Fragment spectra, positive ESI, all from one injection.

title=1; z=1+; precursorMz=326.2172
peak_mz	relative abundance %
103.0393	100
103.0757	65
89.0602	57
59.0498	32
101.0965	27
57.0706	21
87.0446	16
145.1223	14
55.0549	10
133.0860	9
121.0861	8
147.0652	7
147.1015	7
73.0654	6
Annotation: Ion C14H32NO7+, likely [M+NH4]+ of C14H28O7; structure open. Confidence 0.97. RT = 318 s.
Peak formulas, by exact mass: 147.1015: C7H15O3+ (loss of C7H17NO4) | 147.0652: C6H11O4+ (loss of C8H21NO3) | 145.1223: C8H17O2+ (loss of C6H15NO5) | 133.0860: C6H13O3+ (loss of C8H19NO4) | 121.0861: C5H13O3+ | 103.0757: C5H11O2+ | 103.0393: C4H7O3+ | 101.0965: C6H13O+ | 89.0602: C4H9O2+ | 87.0446: C4H7O2+ | 73.0654: C4H9O+ | 59.0498: C3H7O+ | 57.0706: C4H9+ | 55.0549: C4H7+
Structure candidates for C14H28O7 [M+NH4]+, most likely first: 2-[2-[2-[2-(2-butoxyethoxy)ethoxy]ethoxy]ethoxy]acetic acid, CCCCOCCOCCOCCOCCOCC(=O)O: 0.46 | none of these: 0.54

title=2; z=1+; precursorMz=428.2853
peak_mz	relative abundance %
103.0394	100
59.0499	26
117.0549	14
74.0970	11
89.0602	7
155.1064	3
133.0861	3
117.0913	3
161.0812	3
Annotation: Ion C19H42NO9+, likely [M+NH4]+ of C19H38O9; structure open. Confidence 0.96. RT = 321 s.
Peak formulas, by exact mass: 117.0549: C5H9O3+ | 103.0394: C4H7O3+ | 89.0602: C4H9O2+ | 59.0499: C3H7O+
Structure candidates, most likely first: COCCOCCOCCOCCOCCOCCOCC(=O)OC(C)(C)C as [M+NH4]+: 0.30 | COCCOCCOCCOCCOCCOCCOCCOCCOCCN as [M+H]+: 0.04 | CCCCOCCOCCOCCOCCOCCOCCOCC(=O)OC as [M+NH4]+: 0.03 | none of these: 0.63

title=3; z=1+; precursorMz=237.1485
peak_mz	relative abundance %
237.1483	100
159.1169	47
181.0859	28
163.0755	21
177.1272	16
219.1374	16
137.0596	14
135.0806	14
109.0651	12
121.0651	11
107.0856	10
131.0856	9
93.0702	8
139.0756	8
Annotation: Ion formula C14H21O3+; adduct and structure open. Confidence 1.00. RT = 325 s.
Peak formulas, by exact mass: 237.1483: C14H21O3+ precursor | 219.1374: C14H19O2+ (loss of H2O) | 181.0859: C10H13O3+ (loss of C4H8) | 177.1272: C12H17O+ (loss of C2H4O2) | 163.0755: C10H11O2+ (loss of C4H10O) | 159.1169: C12H15+ (loss of C2H6O3) | 139.0756: C8H11O2+ (loss of C6H10O) | 137.0596: C8H9O2+ (loss of C6H12O) | 135.0806: C9H11O+ (loss of C5H10O2) | 131.0856: C10H11+ (loss of C4H10O3) | 121.0651: C8H9O+ (loss of C6H12O2) | 109.0651: C7H9O+ (loss of C7H12O2) | 107.0856: C8H11+ (loss of C6H10O3) | 93.0702: C7H9+ (loss of C7H12O3)

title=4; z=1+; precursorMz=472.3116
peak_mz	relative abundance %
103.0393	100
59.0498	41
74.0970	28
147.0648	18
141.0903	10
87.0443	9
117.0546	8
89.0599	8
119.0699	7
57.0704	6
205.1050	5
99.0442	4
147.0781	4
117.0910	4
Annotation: Ion formula C21H46NO10+; adduct and structure open. Confidence 0.99. RT = 327 s.
Peak formulas, by exact mass: 147.0648: C6H11O4+ | 141.0903: C8H13O2+ | 119.0699: C5H11O3+ | 117.0546: C5H9O3+ | 103.0393: C4H7O3+ | 99.0442: C5H7O2+ | 89.0599: C4H9O2+ | 87.0443: C4H7O2+ | 59.0498: C3H7O+ | 57.0704: C4H9+

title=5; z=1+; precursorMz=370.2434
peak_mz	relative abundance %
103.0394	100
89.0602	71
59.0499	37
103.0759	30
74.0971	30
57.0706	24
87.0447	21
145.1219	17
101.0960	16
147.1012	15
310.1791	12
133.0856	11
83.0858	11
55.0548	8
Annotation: Ion formula C16H36NO8+; adduct and structure open. Confidence 1.00. RT = 331 s.
Peak formulas, by exact mass: 147.1012: C7H15O3+ | 145.1219: C8H17O2+ | 133.0856: C6H13O3+ | 103.0759: C5H11O2+ | 103.0394: C4H7O3+ | 101.0960: C6H13O+ | 89.0602: C4H9O2+ | 87.0447: C4H7O2+ | 83.0858: C6H11+ | 59.0499: C3H7O+ | 57.0706: C4H9+ | 55.0548: C4H7+

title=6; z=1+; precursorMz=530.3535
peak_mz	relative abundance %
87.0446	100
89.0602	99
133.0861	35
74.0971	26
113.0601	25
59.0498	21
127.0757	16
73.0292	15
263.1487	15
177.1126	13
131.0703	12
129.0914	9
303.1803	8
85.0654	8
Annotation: Ion formula C24H52NO11+; adduct and structure open. Confidence 0.95. RT = 336 s.
Peak formulas, by exact mass: 263.1487: C12H23O6+ | 177.1126: C8H17O4+ | 133.0861: C6H13O3+ | 131.0703: C6H11O3+ | 129.0914: C7H13O2+ | 127.0757: C7H11O2+ | 113.0601: C6H9O2+ | 89.0602: C4H9O2+ | 87.0446: C4H7O2+ | 85.0654: C5H9O+ | 73.0292: C3H5O2+ | 59.0498: C3H7O+

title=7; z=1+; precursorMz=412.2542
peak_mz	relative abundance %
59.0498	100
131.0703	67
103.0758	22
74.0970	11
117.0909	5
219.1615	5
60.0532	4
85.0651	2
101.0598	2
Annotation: Ion C18H38NO9+, likely [M+NH4]+ of C18H34O9; structure open. Confidence 0.95. RT = 339 s.
Peak formulas, by exact mass: 131.0703: C6H11O3+ | 117.0909: C6H13O2+ | 103.0758: C5H11O2+ | 59.0498: C3H7O+

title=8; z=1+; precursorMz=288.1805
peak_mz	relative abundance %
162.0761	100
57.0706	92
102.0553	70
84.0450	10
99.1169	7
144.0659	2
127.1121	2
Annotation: Ion C14H26NO5+, likely [M+H]+ of C14H25NO5; structure open. Confidence 0.99. RT = 344 s.
Peak formulas, by exact mass: 162.0761: C6H12NO4+ (loss of C8H14O) | 102.0553: C4H8NO2+ (loss of C10H18O3) | 99.1169: C7H15+ (loss of C7H11NO5) | 84.0450: C4H6NO+ | 57.0706: C4H9+

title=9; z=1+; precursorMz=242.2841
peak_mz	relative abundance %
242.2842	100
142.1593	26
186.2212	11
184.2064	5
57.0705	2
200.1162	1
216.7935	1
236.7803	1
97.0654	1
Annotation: Best structure, with high confidence: Tetrabutylammonium, CCCC[N+](CCCC)(CCCC)CCCC (C16H36N, [M]+). Confidence 0.92. RT = 347 s.
Peak formulas, by exact mass: 242.2842: C16H36N+ precursor | 186.2212: C12H28N+ (loss of C4H8) | 184.2064: C12H26N+ (loss of C4H10) | 142.1593: C9H20N+ (loss of C7H16) | 57.0705: C4H9+ (loss of C12H27N)
Structure candidates for C16H36N [M]+, most likely first: Tetrabutylammonium, CCCC[N+](CCCC)(CCCC)CCCC: 0.92 | none of these: 0.08

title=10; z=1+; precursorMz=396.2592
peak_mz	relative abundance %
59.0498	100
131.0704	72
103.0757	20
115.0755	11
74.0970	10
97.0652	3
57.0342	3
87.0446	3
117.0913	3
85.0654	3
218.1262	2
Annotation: Ion C18H38NO8+, likely [M+NH4]+ of C18H34O8; structure open. Confidence 0.92. RT = 351 s.
Peak formulas, by exact mass: 131.0704: C6H11O3+ | 115.0755: C6H11O2+ | 103.0757: C5H11O2+ | 59.0498: C3H7O+

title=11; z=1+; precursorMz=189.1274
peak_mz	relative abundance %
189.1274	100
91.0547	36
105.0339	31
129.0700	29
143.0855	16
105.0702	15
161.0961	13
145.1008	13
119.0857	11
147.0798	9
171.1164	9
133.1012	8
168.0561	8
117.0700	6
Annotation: Ion formula C13H17O+; adduct and structure open. Confidence 1.00. RT = 356 s.
Peak formulas, by exact mass: 189.1274: C13H17O+ precursor | 171.1164: C13H15+ (loss of H2O) | 161.0961: C11H13O+ (loss of C2H4) | 147.0798: C10H11O+ (loss of C3H6) | 145.1008: C11H13+ (loss of C2H4O) | 143.0855: C11H11+ (loss of C2H6O) | 133.1012: C10H13+ (loss of C3H4O) | 129.0700: C10H9+ (loss of C3H8O) | 119.0857: C9H11+ (loss of C4H6O) | 117.0700: C9H9+ (loss of C4H8O) | 105.0702: C8H9+ (loss of C5H8O) | 105.0339: C7H5O+ (loss of C6H12) | 91.0547: C7H7+ (loss of C6H10O)

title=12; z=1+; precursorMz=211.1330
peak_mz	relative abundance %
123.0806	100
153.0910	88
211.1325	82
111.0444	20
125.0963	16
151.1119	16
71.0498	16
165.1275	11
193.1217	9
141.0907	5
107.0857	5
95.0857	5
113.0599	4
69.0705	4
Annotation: Ion formula C12H19O3+; adduct and structure open. Confidence 1.00. RT = 363 s.
Peak formulas, by exact mass: 211.1325: C12H19O3+ precursor | 193.1217: C12H17O2+ (loss of H2O) | 165.1275: C11H17O+ (loss of CH2O2) | 153.0910: C9H13O2+ (loss of C3H6O) | 151.1119: C10H15O+ (loss of C2H4O2) | 141.0907: C8H13O2+ (loss of C4H6O) | 125.0963: C8H13O+ (loss of C4H6O2) | 123.0806: C8H11O+ (loss of C4H8O2) | 113.0599: C6H9O2+ (loss of C6H10O) | 111.0444: C6H7O2+ (loss of C6H12O) | 107.0857: C8H11+ (loss of C4H8O3) | 95.0857: C7H11+ (loss of C5H8O3) | 71.0498: C4H7O+ (loss of C8H12O2) | 69.0705: C5H9+ (loss of C7H10O3)

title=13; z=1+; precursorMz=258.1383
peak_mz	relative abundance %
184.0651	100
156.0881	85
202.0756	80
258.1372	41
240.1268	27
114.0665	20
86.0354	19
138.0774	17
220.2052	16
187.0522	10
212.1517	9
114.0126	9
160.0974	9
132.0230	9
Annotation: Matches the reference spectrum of Terbutrynesulfoxide. Formula C10H19N5OS, ion [M+H]+, structure CCNc1nc(NC(C)(C)C)nc(S(C)=O)n1. RT = 367 s.
Peak formulas, by exact mass: 258.1372: C10H20N5OS+ precursor | 212.1517: C9H18N5O+ (loss of CH2S) | 202.0756: C6H12N5OS+ (loss of C4H8) | 184.0651: C6H10N5S+ (loss of C4H10O) | 156.0881: C5H10N5O+ (loss of C5H10S) | 138.0774: C5H8N5+ (loss of C5H12OS) | 132.0230: C3H6N3OS+ (loss of C7H14N2) | 114.0665: C4H8N3O+ (loss of C6H12N2S)

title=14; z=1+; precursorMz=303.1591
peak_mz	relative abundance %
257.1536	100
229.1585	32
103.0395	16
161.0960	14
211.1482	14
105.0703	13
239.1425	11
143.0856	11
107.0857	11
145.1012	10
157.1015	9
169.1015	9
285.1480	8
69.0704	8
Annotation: Ion formula C18H23O4+; adduct and structure open. Confidence 0.98. RT = 371 s.
Peak formulas, by exact mass: 285.1480: C18H21O3+ (loss of H2O) | 257.1536: C17H21O2+ (loss of CH2O2) | 239.1425: C17H19O+ (loss of CH2O2 + H2O) | 229.1585: C16H21O+ (loss of C2H2O3) | 211.1482: C16H19+ (loss of C2H4O4) | 169.1015: C13H13+ (loss of C5H10O4) | 161.0960: C11H13O+ (loss of C7H10O3) | 157.1015: C12H13+ (loss of C6H10O4) | 145.1012: C11H13+ (loss of C7H10O4) | 143.0856: C11H11+ (loss of C7H12O4) | 107.0857: C8H11+ (loss of C10H12O4) | 105.0703: C8H9+ (loss of C10H14O4) | 103.0395: C4H7O3+ | 69.0704: C5H9+
Structure candidates for C18H22O4 [M+H]+, most likely first: CC12CCCC1=C1OC(=O)C3CC(=O)C4OC4C3(C)C1CC2: 0.07 | CCc1ccc(C23OC(=O)C(C)(C)C2OC(=O)C3(C)C)cc1: 0.07 | CCc1oc(=O)cc2c1CC1OC(=O)C3(C)CCCC2(C)C13 (in silico): 0.06 | none of these: 0.80

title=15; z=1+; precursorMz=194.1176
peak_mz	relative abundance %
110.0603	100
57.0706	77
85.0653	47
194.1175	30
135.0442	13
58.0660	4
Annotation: Ion C11H16NO2+, likely [M+H]+ of C11H15NO2; structure open. Confidence 0.99. RT = 371 s.
Peak formulas, by exact mass: 194.1175: C11H16NO2+ precursor | 135.0442: C8H7O2+ (loss of C3H9N) | 110.0603: C6H8NO+ (loss of C5H8O) | 85.0653: C5H9O+ (loss of C6H7NO) | 58.0660: C3H8N+ (loss of C8H8O2) | 57.0706: C4H9+ (loss of C7H7NO2)
Structure candidates for C11H15NO2 [M+H]+, most likely first: N-(2-hydroxyphenyl)-3-methylbutanamide, CC(C)CC(=O)Nc1ccccc1O: 0.10 | none of these: 0.90

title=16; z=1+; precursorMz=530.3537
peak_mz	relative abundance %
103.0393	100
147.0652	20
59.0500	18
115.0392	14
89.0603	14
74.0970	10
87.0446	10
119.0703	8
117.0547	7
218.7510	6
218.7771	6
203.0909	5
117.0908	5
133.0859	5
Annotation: Ion C24H52NO11+, likely [M+NH4]+ of C24H48O11; structure open. Class: Carboxylic acids and derivatives. Confidence 0.97. RT = 372 s.
Peak formulas, by exact mass: 203.0909: C9H15O5+ | 147.0652: C6H11O4+ | 133.0859: C6H13O3+ | 119.0703: C5H11O3+ | 117.0908: C6H13O2+ | 117.0547: C5H9O3+ | 115.0392: C5H7O3+ | 103.0393: C4H7O3+ | 89.0603: C4H9O2+ | 87.0446: C4H7O2+ | 59.0500: C3H7O+
Structure candidates for C24H48O11 [M+NH4]+, most likely first: CCOCCOCCOCCOCCOCCOCCOCCOCCOCC(=O)OC(C)(C)C: 0.18 | COCCOCCOCCOCCOCCOCCOCCOCCOCCC(=O)OC(C)(C)C: 0.03 | none of these: 0.79

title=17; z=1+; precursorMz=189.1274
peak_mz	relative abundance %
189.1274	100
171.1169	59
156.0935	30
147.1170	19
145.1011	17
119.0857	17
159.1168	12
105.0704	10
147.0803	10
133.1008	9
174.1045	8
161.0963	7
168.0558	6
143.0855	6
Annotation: Ion formula C13H17O+; adduct and structure open. Confidence 1.00. RT = 387 s.
Peak formulas, by exact mass: 189.1274: C13H17O+ precursor | 174.1045: C12H14O+• | 171.1169: C13H15+ (loss of H2O) | 161.0963: C11H13O+ (loss of C2H4) | 159.1168: C12H15+ (loss of CH2O) | 156.0935: C12H12+• | 147.1170: C11H15+ (loss of C2H2O) | 147.0803: C10H11O+ (loss of C3H6) | 145.1011: C11H13+ (loss of C2H4O) | 143.0855: C11H11+ (loss of C2H6O) | 133.1008: C10H13+ (loss of C3H4O) | 119.0857: C9H11+ (loss of C4H6O) | 105.0704: C8H9+ (loss of C5H8O)

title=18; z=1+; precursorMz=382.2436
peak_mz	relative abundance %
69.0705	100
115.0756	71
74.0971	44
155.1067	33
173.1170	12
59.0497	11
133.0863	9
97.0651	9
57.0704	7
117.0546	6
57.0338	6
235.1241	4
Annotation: Ion formula C17H36NO8+; adduct and structure open. Confidence 0.94. RT = 391 s.
Peak formulas, by exact mass: 173.1170: C9H17O3+ | 155.1067: C9H15O2+ | 133.0863: C6H13O3+ | 117.0546: C5H9O3+ | 115.0756: C6H11O2+ | 97.0651: C6H9O+ | 69.0705: C5H9+ | 59.0497: C3H7O+ | 57.0704: C4H9+ | 57.0338: C3H5O+

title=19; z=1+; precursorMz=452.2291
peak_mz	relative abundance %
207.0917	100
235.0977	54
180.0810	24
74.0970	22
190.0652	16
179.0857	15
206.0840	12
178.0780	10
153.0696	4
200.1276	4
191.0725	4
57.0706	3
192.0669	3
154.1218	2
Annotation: [M+H]+, C24H29N5O4, CC(O)CCC(=O)N(Cc1ccc(-c2ccccc2-c2nn[nH]n2)cc1)C(C(=O)O)C(C)C, Valeryl-4-hydroxyvalsartan [level 2]. RT = 392 s.
Peak formulas, by exact mass: 207.0917: C14H11N2+ | 206.0840: C14H10N2+• | 200.1276: C10H18NO3+ | 190.0652: C14H8N+ | 180.0810: C13H10N+ | 179.0857: C14H11+ | 153.0696: C12H9+

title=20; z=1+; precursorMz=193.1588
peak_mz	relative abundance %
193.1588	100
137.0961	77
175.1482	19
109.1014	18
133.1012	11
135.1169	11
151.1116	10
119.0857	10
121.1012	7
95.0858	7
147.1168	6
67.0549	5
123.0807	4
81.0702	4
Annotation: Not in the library, but it fragments like Cashmeran (CC1C(C)(C)C2=C(C(=O)CCC2)C1(C)C) offset by -14.0157 = -CH2. So [M+H]+ of C13H20O. Likely change: one CH2 fewer (demethylated form or lower homolog). The link is tentative. RT = 396 s.
Peak formulas, by exact mass: 193.1588: C13H21O+ precursor | 175.1482: C13H19+ (loss of H2O) | 151.1116: C10H15O+ (loss of C3H6) | 147.1168: C11H15+ (loss of C2H6O) | 137.0961: C9H13O+ (loss of C4H8) | 135.1169: C10H15+ (loss of C3H6O) | 133.1012: C10H13+ (loss of C3H8O) | 123.0807: C8H11O+ (loss of C5H10) | 121.1012: C9H13+ (loss of C4H8O) | 119.0857: C9H11+ (loss of C4H10O) | 109.1014: C8H13+ (loss of C5H8O) | 95.0858: C7H11+ (loss of C6H10O) | 81.0702: C6H9+ (loss of C7H12O) | 67.0549: C5H7+ (loss of C8H14O)

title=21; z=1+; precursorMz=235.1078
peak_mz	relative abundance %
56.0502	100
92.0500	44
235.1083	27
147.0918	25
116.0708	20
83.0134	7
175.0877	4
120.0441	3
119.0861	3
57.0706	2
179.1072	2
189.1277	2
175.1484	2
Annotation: Ion formula C12H15N2O3+; adduct and structure open. Confidence 0.99. RT = 400 s.
Peak formulas, by exact mass: 235.1083: C12H15N2O3+ precursor | 147.0918: C9H11N2+ (loss of C3H4O3) | 116.0708: C5H10NO2+ (loss of C7H5NO) | 92.0500: C6H6N+ (loss of C6H9NO3) | 83.0134: C4H3O2+ (loss of C8H12N2O) | 56.0502: C3H6N+ (loss of C9H9NO3)

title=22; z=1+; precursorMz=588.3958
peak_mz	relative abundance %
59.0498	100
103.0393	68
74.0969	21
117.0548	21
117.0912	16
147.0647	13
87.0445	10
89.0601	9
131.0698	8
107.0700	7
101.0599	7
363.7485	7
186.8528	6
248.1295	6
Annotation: Ion formula C27H58NO12+; adduct and structure open. Class: Carboxylic acids and derivatives. Confidence 0.96. RT = 406 s.
Peak formulas, by exact mass: 248.1295: C14H18NO3+ | 147.0647: C6H11O4+ | 131.0698: C6H11O3+ | 117.0912: C6H13O2+ | 117.0548: C5H9O3+ | 107.0700: C4H11O3+ | 103.0393: C4H7O3+ | 101.0599: C5H9O2+ | 89.0601: C4H9O2+ | 87.0445: C4H7O2+ | 59.0498: C3H7O+

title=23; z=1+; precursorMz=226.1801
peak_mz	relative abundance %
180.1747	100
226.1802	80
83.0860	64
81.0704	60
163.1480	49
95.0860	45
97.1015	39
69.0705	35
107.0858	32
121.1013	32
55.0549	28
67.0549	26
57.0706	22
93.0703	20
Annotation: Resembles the [M+H-H2O]+ spectrum of FA 13:1;O2 (m/z 227.1642); the precursor differs by +HN -O. Ion formula C13H24NO2+. Suggests O replaced by NH (such as acid to amide). The scaffold is a hypothesis. RT = 407 s.
Peak formulas, by exact mass: 226.1802: C13H24NO2+ precursor | 180.1747: C12H22N+ (loss of CH2O2) | 163.1480: C12H19+ (loss of CH5NO2) | 121.1013: C9H13+ (loss of C4H11NO2) | 107.0858: C8H11+ (loss of C5H13NO2) | 97.1015: C7H13+ (loss of C6H11NO2) | 95.0860: C7H11+ (loss of C6H13NO2) | 93.0703: C7H9+ (loss of C6H15NO2) | 83.0860: C6H11+ (loss of C7H13NO2) | 81.0704: C6H9+ (loss of C7H15NO2) | 69.0705: C5H9+ (loss of C8H15NO2) | 67.0549: C5H7+ (loss of C8H17NO2) | 57.0706: C4H9+ (loss of C9H15NO2) | 55.0549: C4H7+ (loss of C9H17NO2)

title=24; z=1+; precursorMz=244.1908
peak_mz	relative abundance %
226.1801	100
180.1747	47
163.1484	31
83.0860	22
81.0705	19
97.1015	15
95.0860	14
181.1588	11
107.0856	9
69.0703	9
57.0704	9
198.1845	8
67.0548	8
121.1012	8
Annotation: Ion C13H26NO3+, likely [M+H]+ of C13H25NO3; structure open. Confidence 0.98. RT = 407 s.
Peak formulas, by exact mass: 226.1801: C13H24NO2+ (loss of H2O) | 198.1845: C12H24NO+ (loss of CH2O2) | 181.1588: C12H21O+ (loss of CH5NO2) | 180.1747: C12H22N+ (loss of CH2O2 + H2O) | 163.1484: C12H19+ (loss of CH7NO3) | 121.1012: C9H13+ (loss of C4H13NO3) | 107.0856: C8H11+ (loss of C5H15NO3) | 97.1015: C7H13+ (loss of C6H13NO3) | 95.0860: C7H11+ (loss of C6H15NO3) | 83.0860: C6H11+ (loss of C7H15NO3) | 81.0705: C6H9+ (loss of C7H17NO3) | 69.0703: C5H9+ (loss of C8H17NO3) | 67.0548: C5H7+ (loss of C8H19NO3) | 57.0704: C4H9+ (loss of C9H17NO3)
Structure candidates for C13H25NO3 [M+H]+, most likely first: 13-amino-13-oxotridecanoic acid, NC(=O)CCCCCCCCCCCC(=O)O (in silico): 0.21 | none of these: 0.79

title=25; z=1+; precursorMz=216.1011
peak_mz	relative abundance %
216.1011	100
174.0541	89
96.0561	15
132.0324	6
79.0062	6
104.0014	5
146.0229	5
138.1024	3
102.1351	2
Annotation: C8H14ClN5, seen as [M+H]+. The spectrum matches Atrazine, Clc1nc(NCC)nc(NC(C)C)n1 (MSI level 2). RT = 408 s.
Peak formulas, by exact mass: 216.1011: C8H15ClN5+ precursor | 174.0541: C5H9ClN5+ (loss of C3H6) | 138.1024: C7H12N3+ (loss of CH3ClN2) | 132.0324: C4H7ClN3+ (loss of C4H8N2) | 96.0561: C4H6N3+ (loss of C4H9ClN2)

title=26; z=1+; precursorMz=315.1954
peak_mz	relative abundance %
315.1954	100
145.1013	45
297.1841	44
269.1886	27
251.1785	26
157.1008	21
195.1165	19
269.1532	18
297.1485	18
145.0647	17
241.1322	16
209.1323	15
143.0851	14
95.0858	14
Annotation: Ion formula C20H27O3+; adduct and structure open. Confidence 1.00. RT = 415 s.
Peak formulas, by exact mass: 315.1954: C20H27O3+ precursor | 269.1532: C18H21O2+ (loss of C2H6O) | 209.1323: C16H17+ (loss of C4H10O3) | 195.1165: C15H15+ (loss of C5H12O3) | 157.1008: C12H13+ (loss of C8H14O3) | 145.1013: C11H13+ (loss of C9H14O3) | 145.0647: C10H9O+ (loss of C10H18O2) | 143.0851: C11H11+ (loss of C9H16O3) | 95.0858: C7H11+

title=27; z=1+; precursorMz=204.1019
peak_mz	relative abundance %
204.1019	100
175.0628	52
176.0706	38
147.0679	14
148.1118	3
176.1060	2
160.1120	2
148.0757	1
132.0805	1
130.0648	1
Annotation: Ion C12H14NO2+, likely [M+H]+ of C12H13NO2; structure open. Class: Coumarins and derivatives. Confidence 0.99. RT = 418 s.
Peak formulas, by exact mass: 204.1019: C12H14NO2+ precursor | 176.0706: C10H10NO2+ (loss of C2H4) | 175.0628: C10H9NO2+• | 148.1118: C10H14N+ (loss of C2O2) | 147.0679: C9H9NO+•

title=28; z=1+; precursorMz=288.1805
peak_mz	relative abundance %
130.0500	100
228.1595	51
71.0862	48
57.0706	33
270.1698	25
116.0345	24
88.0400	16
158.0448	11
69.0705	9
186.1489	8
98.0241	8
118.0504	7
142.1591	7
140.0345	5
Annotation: Ion C14H26NO5+, likely [M+H]+ of C14H25NO5; structure open. Class: Carboxylic acids and derivatives. Confidence 0.99. RT = 418 s.
Peak formulas, by exact mass: 270.1698: C14H24NO4+ (loss of H2O) | 228.1595: C12H22NO3+ (loss of C2H4O2) | 186.1489: C10H20NO2+ (loss of C4H6O3) | 158.0448: C6H8NO4+ (loss of C8H18O) | 142.1591: C9H20N+ (loss of C5H6O5) | 140.0345: C6H6NO3+ (loss of C8H20O2) | 130.0500: C5H8NO3+ (loss of C9H18O2) | 118.0504: C4H8NO3+ (loss of C10H18O2) | 116.0345: C4H6NO3+ (loss of C10H20O2) | 98.0241: C4H4NO2+ (loss of C10H22O3) | 88.0400: C3H6NO2+ | 71.0862: C5H11+ | 69.0705: C5H9+ | 57.0706: C4H9+

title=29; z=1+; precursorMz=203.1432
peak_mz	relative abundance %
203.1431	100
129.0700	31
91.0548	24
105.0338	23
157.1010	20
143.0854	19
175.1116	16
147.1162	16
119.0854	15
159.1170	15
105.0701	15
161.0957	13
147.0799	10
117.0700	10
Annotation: Ion formula C14H19O+; adduct and structure open. Confidence 1.00. RT = 421 s.
Peak formulas, by exact mass: 203.1431: C14H19O+ precursor | 175.1116: C12H15O+ (loss of C2H4) | 161.0957: C11H13O+ (loss of C3H6) | 159.1170: C12H15+ (loss of C2H4O) | 157.1010: C12H13+ (loss of C2H6O) | 147.1162: C11H15+ (loss of C3H4O) | 147.0799: C10H11O+ (loss of C4H8) | 143.0854: C11H11+ (loss of C3H8O) | 129.0700: C10H9+ (loss of C4H10O) | 119.0854: C9H11+ (loss of C5H8O) | 117.0700: C9H9+ (loss of C5H10O) | 105.0701: C8H9+ (loss of C6H10O) | 105.0338: C7H5O+ (loss of C7H14) | 91.0548: C7H7+ (loss of C7H12O)
Structure candidates for C14H18O [M+H]+, most likely first: Jasminaldehyde, CCCCCC(C=O)=Cc1ccccc1: 0.13 | none of these: 0.87

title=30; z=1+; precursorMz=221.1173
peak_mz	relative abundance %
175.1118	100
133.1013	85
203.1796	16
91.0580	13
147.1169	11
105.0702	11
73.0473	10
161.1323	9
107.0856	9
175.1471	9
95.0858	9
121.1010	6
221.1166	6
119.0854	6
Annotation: Ion C13H17O3+, likely [M+H]+ of C13H16O3; structure open. Confidence 0.87. RT = 429 s.
Peak formulas, by exact mass: 221.1166: C13H17O3+ precursor | 175.1118: C12H15O+ (loss of CH2O2) | 147.1169: C11H15+ (loss of C2H2O3) | 133.1013: C10H13+ (loss of C3H4O3) | 121.1010: C9H13+ (loss of C4H4O3) | 119.0854: C9H11+ (loss of C4H6O3) | 107.0856: C8H11+ (loss of C5H6O3) | 105.0702: C8H9+ (loss of C5H8O3) | 95.0858: C7H11+ (loss of C6H6O3)

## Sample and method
Source given for the study: environmental samples
Instrument: Q Exactive HF
Preparation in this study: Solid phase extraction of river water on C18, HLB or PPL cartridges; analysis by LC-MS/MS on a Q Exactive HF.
Sample: extract: C18 solid phase extraction; material: river water dissolved organic matter
Data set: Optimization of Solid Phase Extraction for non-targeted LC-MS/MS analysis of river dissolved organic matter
